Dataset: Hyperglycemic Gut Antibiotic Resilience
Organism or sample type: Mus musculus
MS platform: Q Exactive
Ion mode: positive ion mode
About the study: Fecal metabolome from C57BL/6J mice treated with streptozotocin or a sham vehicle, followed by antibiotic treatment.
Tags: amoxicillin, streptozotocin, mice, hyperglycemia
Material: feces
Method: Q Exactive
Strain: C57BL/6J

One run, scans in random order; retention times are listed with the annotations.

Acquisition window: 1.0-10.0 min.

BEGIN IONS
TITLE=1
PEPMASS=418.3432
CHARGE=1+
69.070 7 C5H9+
81.070 8 C6H9+
121.065 9 C8H9O+
136.052 18
137.059 64 C8H9O2+
138.067 21 C6H8N3O+
150.068 8
177.090 42 C11H13O2+
400.332 100 C25H42N3O+ loss of H2O
418.345 30 C25H44N3O2+ (precursor)
END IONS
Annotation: Formula only (level 4): C25H43N3O2, [M+H]+. Eluted at 8.7 min.

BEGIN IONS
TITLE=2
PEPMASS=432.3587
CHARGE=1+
95.085 6 C7H11+
105.070 13 C8H9+
107.049 4 C7H7O+
122.072 8
123.080 8 C8H11O+
150.067 27
151.075 100 C9H11O2+
152.083 6
191.106 19 C12H15O2+
414.348 86 C26H44N3O+ loss of H2O
END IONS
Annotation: Ion C26H46N3O2+; neutral C26H45N3O2, RDBE 6; structure open. Eluted at 8.9 min.

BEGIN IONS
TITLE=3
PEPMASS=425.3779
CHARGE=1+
69.070 37 C5H9+
81.070 100 C6H9+
93.070 31 C7H9+
95.086 59 C7H11+
107.085 28 C8H11+
109.101 36 C8H13+
121.101 30 C9H13+
123.117 22 C9H15+
167.070 49
425.376 21 C30H49O+ (precursor)
END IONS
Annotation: Ion formula C30H49O+; adduct and structure open. Eluted at 9.3 min.

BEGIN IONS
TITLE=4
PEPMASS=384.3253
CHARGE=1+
55.054 11 C4H7+
67.054 11 C5H7+
69.070 10 C5H9+
72.081 9 C4H10N+
81.070 10 C6H9+
95.085 10 C7H11+
105.070 100 C8H9+
122.096 34 C8H12N+
338.341 9
384.324 22 C26H42NO+ (precursor)
END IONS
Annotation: Likely formula C26H41NO ([M+H]+, ion C26H42NO+). Likely class: Fatty Acyls. Eluted at 8.8 min.

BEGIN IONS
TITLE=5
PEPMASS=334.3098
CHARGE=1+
55.054 25 C4H7+
69.070 9 C5H9+
70.065 18 C4H8N+
72.081 65 C4H10N+
81.070 9 C6H9+
98.060 52 C5H8NO+
126.091 6 C7H12NO+
140.107 8 C8H14NO+ loss of C14H26
168.138 5 C10H18NO+ loss of C12H22
334.309 100 C22H40NO+ (precursor)
END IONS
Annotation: Ion formula C22H40NO+; adduct and structure open. Likely class: Pyrrolidines. Eluted at 8.8 min.

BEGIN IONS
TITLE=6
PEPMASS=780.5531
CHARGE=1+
60.081 6 C3H10N+
71.073 4
86.096 24 C5H12N+
98.985 3
104.107 3
125.000 13 C2H6O4P+
184.073 100 C5H15NO4P+
206.091 2
342.304 2
780.549 3 C44H79NO8P+ (precursor)
END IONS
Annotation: [M+H]+ of PC 36:5, C44H78NO8P (rule-based lipid annotation). Sum composition; the individual chains are not resolved. Eluted at 9.8 min.

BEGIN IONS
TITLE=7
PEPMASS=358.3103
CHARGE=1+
55.054 11 C4H7+
67.054 12 C5H7+
72.081 19 C4H10N+
79.054 9 C6H7+
81.069 14 C6H9+
95.085 13 C7H11+
98.060 9 C5H8NO+
105.070 100 C8H9+
122.096 27 C8H12N+
358.310 54 C24H40NO+ (precursor)
END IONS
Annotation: Ion C24H40NO+; neutral C24H39NO, RDBE 6; structure open. Eluted at 8.7 min.

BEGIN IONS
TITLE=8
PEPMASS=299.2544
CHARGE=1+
55.054 77 C4H7+
57.069 33 C4H9+
67.053 42 C5H7+
69.069 100 C5H9+
81.069 79 C6H9+
83.085 82 C6H11+
95.084 65
97.100 69
109.100 35
263.233 31
END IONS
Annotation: Formula only (level 4): ion C16H36NaO3+; adduct uncertain. Eluted at 6.1 min.

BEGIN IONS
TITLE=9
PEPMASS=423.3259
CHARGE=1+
67.054 16 C5H7+
69.070 20 C5H9+
81.070 72 C6H9+
93.070 16 C7H9+
95.086 35 C7H11+
107.086 15 C8H11+
109.102 25 C8H13+
149.132 16 C11H17+
165.091 100 C10H13O2+
423.324 18 C29H43O2+ (precursor)
END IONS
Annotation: Ion formula C29H43O2+; adduct and structure open. Likely class: Prenol lipids. Eluted at 9.2 min.
Candidates, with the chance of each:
  Vatiquinone, CC(C)=CCCC(C)=CCCC(C)=CCCC(C)(O)CCC1=C(C)C(=O)C(C)=C(C)C1=O as [M+H-H2O]+, p=0.30
  CC(C)=CCCC(C)=CC=CC(C)=CCCC1(C)CCc2c(C)c(O)c(C)c(C)c2O1 as [M+H]+, p=0.10
  something else, p=0.60

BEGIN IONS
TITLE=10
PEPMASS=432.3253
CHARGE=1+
67.054 11 C5H7+
79.054 9 C6H7+
81.070 9 C6H9+
91.054 14 C7H7+
93.070 12 C7H9+
95.085 10 C7H11+
105.070 100 C8H9+
119.085 12 C9H11+
122.096 33 C8H12N+
432.326 9 C30H42NO+ (precursor)
END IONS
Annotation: Likely formula C30H41NO ([M+H]+, ion C30H42NO+). Eluted at 8.8 min.

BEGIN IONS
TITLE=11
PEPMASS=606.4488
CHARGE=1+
60.081 17 C3H10N+
71.073 7
81.070 6 C6H9+
86.096 55 C5H12N+
104.107 89 C5H14NO+
125.000 28 C2H6O4P+
184.074 100 C5H15NO4P+
313.273 8 C19H37O3+
588.441 11 C32H63NO6P+ loss of H2O
606.448 36 C32H65NO7P+ (precursor)
END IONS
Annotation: Level 3: LPC 24:1 | C32H64NO7P | [M+H]+. Eluted at 9.2 min.

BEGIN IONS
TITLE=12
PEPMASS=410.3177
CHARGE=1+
69.070 28 C5H9+
81.070 58 C6H9+
95.085 37 C7H11+
105.070 13 C8H9+
109.101 20 C8H13+
150.068 23 C9H10O2+•
151.075 100 C9H11O2+
189.091 26 C12H13O2+
191.107 35 C12H15O2+
410.316 39 C28H42O2+ (precursor)
END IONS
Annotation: Precursor ion composition C28H42O2+; no structure assigned. Eluted at 9.4 min.
